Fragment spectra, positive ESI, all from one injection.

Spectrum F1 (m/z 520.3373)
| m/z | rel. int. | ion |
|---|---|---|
| 177.1113 | 69 | C8H17O4+ from *CCOCCOCCOCCO |
| 133.0862 | 496 | C6H13O3+ from *CCOCCOCCO |
| 131.0698 | 32 |  |
| 107.0704 | 101 | C4H11O3+ from *OCCOCCO |
| 90.0634 | 38 |  |
| 89.0596 | 999 | C4H9O2+ from *CCOCCO |
| 87.0439 | 71 | C4H7O2+ |
| 45.0339 | 434 | C2H5O+ |
Annotation: Best structure, with high confidence: undecaethylene glycol, OCCOCCOCCOCCOCCOCCOCCOCCOCCOCCOCCO (C22H46O12, [M+NH4]+). Likely class: Organooxygen compounds. It comes off at 6.0 min.
Structure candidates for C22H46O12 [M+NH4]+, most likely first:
undecaethylene glycol, OCCOCCOCCOCCOCCOCCOCCOCCOCCOCCOCCO 0.94
something else 0.06

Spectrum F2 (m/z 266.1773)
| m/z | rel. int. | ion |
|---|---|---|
| 145.1016 | 293 | C11H13+ |
| 138.9927 | 590 |  |
| 133.1021 | 255 | C10H13+ |
| 121.1019 | 265 | C9H13+ |
| 119.0852 | 613 | C9H11+ |
| 117.0702 | 307 | C9H9+ |
| 107.0867 | 458 |  |
| 105.0700 | 906 | C8H9+ |
| 98.9752 | 371 |  |
| 95.0857 | 302 | C7H11+ |
| 93.0704 | 612 | C7H9+ |
| 91.0545 | 999 | C7H7+ |
| 81.0697 | 627 | C6H9+ |
| 79.0540 | 664 | C6H7+ |
| 69.0697 | 285 | C5H9+ |
| 67.0541 | 450 | C5H7+ |
| 56.9649 | 830 |  |
| 55.0551 | 528 | C4H7+ |
Annotation: Composition C15H24NO3+; not identified further. It comes off at 8.0 min.

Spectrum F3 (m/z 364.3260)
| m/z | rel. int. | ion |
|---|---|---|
| 305.2465 | 177 |  |
| 135.1175 | 108 | C10H15+ |
| 133.1014 | 122 | C10H13+ |
| 121.1015 | 303 | C9H13+ |
| 119.0856 | 210 | C9H11+ |
| 109.1015 | 277 | C8H13+ |
| 107.0856 | 533 | C8H11+ |
| 105.0703 | 187 | C8H9+ |
| 99.0442 | 125 | C5H7O2+ |
| 95.0856 | 847 | C7H11+ |
| 93.0702 | 950 | C7H9+ |
| 91.0542 | 331 | C7H7+ |
| 83.0858 | 174 | C6H11+ |
| 81.0700 | 999 | C6H9+ |
| 79.0544 | 740 | C6H7+ |
| 69.0700 | 442 | C5H9+ |
| 67.0544 | 981 | C5H7+ |
| 55.0545 | 641 | C4H7+ |
Annotation: Ion C23H42NO2+, likely [M]+ of C23H42NO2; structure open. Likely class: Organonitrogen compounds. It comes off at 10.2 min.

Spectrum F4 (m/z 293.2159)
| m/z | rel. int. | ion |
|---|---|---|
| 133.1012 | 158 | C10H13+ |
| 131.0854 | 158 | C10H11+ |
| 119.0857 | 322 | C9H11+ |
| 117.0701 | 182 | C9H9+ |
| 107.0860 | 364 | C8H11+ |
| 107.0493 | 238 | C7H7O+ |
| 105.0701 | 586 | C8H9+ |
| 95.0856 | 420 | C7H11+ |
| 93.0698 | 670 | C7H9+ |
| 91.0544 | 919 | C7H7+ |
| 81.0700 | 965 | C6H9+ |
| 81.0335 | 193 | C5H5O+ |
| 79.0542 | 999 | C6H7+ |
| 69.0699 | 234 | C5H9+ |
| 67.0543 | 824 | C5H7+ |
| 57.0336 | 192 | C3H5O+ |
| 55.0545 | 607 | C4H7+ |
| 53.0388 | 189 | C4H5+ |
Annotation: Composition C18H29O3+; not identified further. It comes off at 10.4 min.

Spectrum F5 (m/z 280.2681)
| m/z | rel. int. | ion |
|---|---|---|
| 153.0070 | 97 |  |
| 134.9965 | 85 |  |
| 119.0858 | 79 | C9H11+ |
| 109.1015 | 133 | C8H13+ |
| 107.0857 | 133 | C8H11+ |
| 105.0702 | 158 | C8H9+ |
| 98.9756 | 133 |  |
| 97.1012 | 60 | C7H13+ |
| 95.0856 | 540 | C7H11+ |
| 93.0700 | 207 | C7H9+ |
| 91.0544 | 224 | C7H7+ |
| 83.0859 | 178 | C6H11+ |
| 81.0700 | 667 | C6H9+ |
| 79.0541 | 225 | C6H7+ |
| 69.0700 | 564 | C5H9+ |
| 67.0543 | 527 | C5H7+ |
| 57.0702 | 210 | C4H9+ |
| 55.0545 | 999 | C4H7+ |
Annotation: Composition C18H34NO+; not identified further. It comes off at 10.5 min.

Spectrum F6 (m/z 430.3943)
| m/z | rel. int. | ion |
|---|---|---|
| 298.2825 | 58 |  |
| 297.2791 | 210 | C19H37O2+ |
| 175.1530 | 126 |  |
| 174.1494 | 999 | C9H20NO2+ |
| 157.1425 | 58 |  |
| 156.1388 | 585 | C9H18NO+ |
| 116.1074 | 209 | C6H14NO+ |
| 114.0917 | 99 | C6H12NO+ |
| 98.0966 | 804 | C6H12N+ |
| 95.0856 | 118 | C7H11+ |
| 85.1012 | 106 | C6H13+ |
| 83.0854 | 63 | C6H11+ |
| 81.0701 | 132 | C6H9+ |
| 71.0856 | 175 | C5H11+ |
| 69.0701 | 73 | C5H9+ |
| 59.0493 | 147 | C3H7O+ |
| 57.0702 | 222 | C4H9+ |
| 55.0546 | 67 | C4H7+ |
Annotation: Ion C25H52NO4+, likely [M+H]+ of C25H51NO4; structure open. Likely class: Fatty Acyls. It comes off at 11.0 min.
Structure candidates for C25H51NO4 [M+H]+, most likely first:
CCCCCCCCCCCCCCCC(=O)OC(C)CN(CC(C)O)CC(C)O (in silico) 0.19
something else 0.81

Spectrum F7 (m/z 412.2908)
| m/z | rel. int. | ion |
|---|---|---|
| 356.2221 | 91 | C22H30NO3+ (loss of C4H8) |
| 311.1640 | 175 | C20H23O3+ |
| 300.1594 | 118 | C18H22NO3+ |
| 255.1015 | 67 | C16H15O3+ |
| 235.1529 | 84 |  |
| 234.1493 | 531 | C14H20NO2+ |
| 223.1525 | 59 |  |
| 222.1491 | 444 | C13H20NO2+ |
| 192.1465 | 76 |  |
| 191.1434 | 494 | C13H19O+ |
| 191.1069 | 265 | C12H15O2+ |
| 189.0916 | 252 | C12H13O2+ |
| 178.0867 | 99 | C10H12NO2+ |
| 177.0913 | 153 | C11H13O2+ |
| 166.0866 | 77 | C9H12NO2+ |
| 118.0867 | 59 | C5H12NO2+ |
| 72.0445 | 999 | C3H6NO+ |
| 57.0700 | 71 | C4H9+ |
Annotation: Ion C26H38NO3+, likely [M+H]+ of C26H37NO3; structure open. Likely class: Benzene and substituted derivatives. It comes off at 11.2 min.

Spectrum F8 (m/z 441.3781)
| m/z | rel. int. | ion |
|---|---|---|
| 203.1796 | 618 | C15H23+ |
| 163.1483 | 891 | C12H19+ |
| 161.1328 | 449 | C12H17+ |
| 159.1167 | 232 | C12H15+ |
| 149.1326 | 234 | C11H17+ |
| 147.1169 | 391 | C11H15+ |
| 135.1172 | 308 | C10H15+ |
| 133.1014 | 419 | C10H13+ |
| 123.1171 | 237 | C9H15+ |
| 121.1013 | 555 | C9H13+ |
| 119.0859 | 357 | C9H11+ |
| 111.0806 | 690 | C7H11O+ |
| 109.1014 | 622 | C8H13+ |
| 107.0858 | 587 | C8H11+ |
| 105.0700 | 301 | C8H9+ |
| 95.0854 | 999 | C7H11+ |
| 93.0699 | 312 | C7H9+ |
| 81.0700 | 406 | C6H9+ |
Annotation: Composition C30H49O2+; not identified further. Likely class: Prenol lipids. It comes off at 11.4 min.

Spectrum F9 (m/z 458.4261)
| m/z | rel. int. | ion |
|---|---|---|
| 326.3131 | 55 |  |
| 325.3094 | 183 | C21H41O2+ |
| 175.1522 | 107 |  |
| 174.1488 | 999 | C9H20NO2+ |
| 157.1424 | 54 |  |
| 156.1383 | 502 | C9H18NO+ |
| 121.0655 | 49 | C8H9O+ |
| 116.1069 | 150 | C6H14NO+ |
| 114.0914 | 67 | C6H12NO+ |
| 109.1013 | 62 | C8H13+ |
| 98.0964 | 418 | C6H12N+ |
| 95.0850 | 77 | C7H11+ |
| 85.1010 | 68 | C6H13+ |
| 83.0855 | 45 | C6H11+ |
| 81.0698 | 78 | C6H9+ |
| 71.0856 | 81 | C5H11+ |
| 59.0496 | 52 | C3H7O+ |
| 57.0702 | 101 | C4H9+ |
Annotation: Composition C27H56NO4+; not identified further. Likely class: Fatty Acyls. It comes off at 11.8 min.
Structure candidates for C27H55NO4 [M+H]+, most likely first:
CCCCCCCCCCCCCCCCCC(=O)OC(C)CN(CC(C)O)CC(C)O (in silico) 0.12
something else 0.88

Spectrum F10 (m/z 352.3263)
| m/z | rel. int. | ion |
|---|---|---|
| 142.1592 | 319 | C9H20N+ |
| 133.1021 | 127 | C10H13+ |
| 121.1016 | 158 | C9H13+ |
| 109.1014 | 424 | C8H13+ |
| 107.0853 | 222 | C8H11+ |
| 105.0697 | 134 | C8H9+ |
| 97.1010 | 170 | C7H13+ |
| 95.0856 | 999 | C7H11+ |
| 93.0700 | 369 | C7H9+ |
| 91.0540 | 155 | C7H7+ |
| 83.0855 | 372 | C6H11+ |
| 81.0700 | 803 | C6H9+ |
| 79.0540 | 212 | C6H7+ |
| 71.0857 | 194 | C5H11+ |
| 69.0699 | 759 | C5H9+ |
| 67.0543 | 529 | C5H7+ |
| 57.0702 | 511 | C4H9+ |
| 55.0546 | 672 | C4H7+ |
Annotation: Composition C22H42NO2+; not identified further. It comes off at 12.0 min.

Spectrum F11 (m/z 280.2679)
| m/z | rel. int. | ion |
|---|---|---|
| 119.0858 | 50 | C9H11+ |
| 109.1016 | 119 | C8H13+ |
| 107.0861 | 63 | C8H11+ |
| 105.0702 | 91 | C8H9+ |
| 97.1014 | 60 | C7H13+ |
| 97.0648 | 47 | C6H9O+ |
| 95.0857 | 441 | C7H11+ |
| 93.0701 | 140 | C7H9+ |
| 91.0542 | 131 | C7H7+ |
| 86.0602 | 59 | C4H8NO+ |
| 83.0855 | 212 | C6H11+ |
| 81.0699 | 570 | C6H9+ |
| 79.0542 | 160 | C6H7+ |
| 69.0700 | 691 | C5H9+ |
| 67.0544 | 531 | C5H7+ |
| 57.0701 | 181 | C4H9+ |
| 55.0545 | 999 | C4H7+ |
| 55.0182 | 47 | C3H3O+ |
Annotation: Composition C18H34NO+; not identified further. It comes off at 12.1 min.

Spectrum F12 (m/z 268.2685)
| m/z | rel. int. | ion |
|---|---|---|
| 121.1009 | 73 | C9H13+ |
| 107.0860 | 133 | C8H11+ |
| 100.0753 | 66 | C5H10NO+ |
| 97.1012 | 107 | C7H13+ |
| 97.0647 | 140 | C6H9O+ |
| 95.0855 | 186 | C7H11+ |
| 93.0702 | 169 | C7H9+ |
| 91.0536 | 86 | C7H7+ |
| 86.0604 | 74 | C4H8NO+ |
| 83.0855 | 261 | C6H11+ |
| 81.0701 | 180 | C6H9+ |
| 79.0537 | 136 | C6H7+ |
| 71.0855 | 133 | C5H11+ |
| 69.0701 | 684 | C5H9+ |
| 67.0544 | 159 | C5H7+ |
| 57.0702 | 622 | C4H9+ |
| 55.0545 | 999 | C4H7+ |
| 55.0185 | 111 | C3H3O+ |
Annotation: Composition C17H34NO+; not identified further. It comes off at 12.3 min.

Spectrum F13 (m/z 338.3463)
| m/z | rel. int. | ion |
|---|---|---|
| 118.0867 | 275 |  |
| 114.0920 | 154 | C6H12NO+ |
| 109.1014 | 140 | C8H13+ |
| 107.0865 | 139 | C8H11+ |
| 100.0757 | 278 | C5H10NO+ |
| 97.1014 | 335 | C7H13+ |
| 97.0651 | 207 | C6H9O+ |
| 95.0858 | 282 | C7H11+ |
| 93.0704 | 212 | C7H9+ |
| 86.0605 | 213 | C4H8NO+ |
| 83.0859 | 597 | C6H11+ |
| 81.0699 | 309 | C6H9+ |
| 79.0541 | 160 | C6H7+ |
| 71.0854 | 306 | C5H11+ |
| 69.0700 | 902 | C5H9+ |
| 67.0544 | 171 | C5H7+ |
| 57.0701 | 999 | C4H9+ |
| 55.0544 | 895 | C4H7+ |
Annotation: Ion C22H44NO+, likely [M+H]+ of C22H43NO; structure open. Likely class: Fatty Acyls. It comes off at 15.1 min.

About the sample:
Species: Psiadia lucida
Preparation in this study: Plant extracts in hexane or methanol; LC-MS/MS with collision energies of 20 and 40 eV; different injection volumes.
Study design: Dereplication of metabolites from the Madagascar endemic plant Psiadia lucida using LC-MS/MS and molecular networking. Extracts made with different solvents (hexane, methanol) were analysed, with MS/MS at different collision energies.
Sample metadata: extract: hexane extract
Study: LC-MS/MS analysis of Psiadia lucida from Madagascar
Keywords: Psiadia, lucida, Madagascar
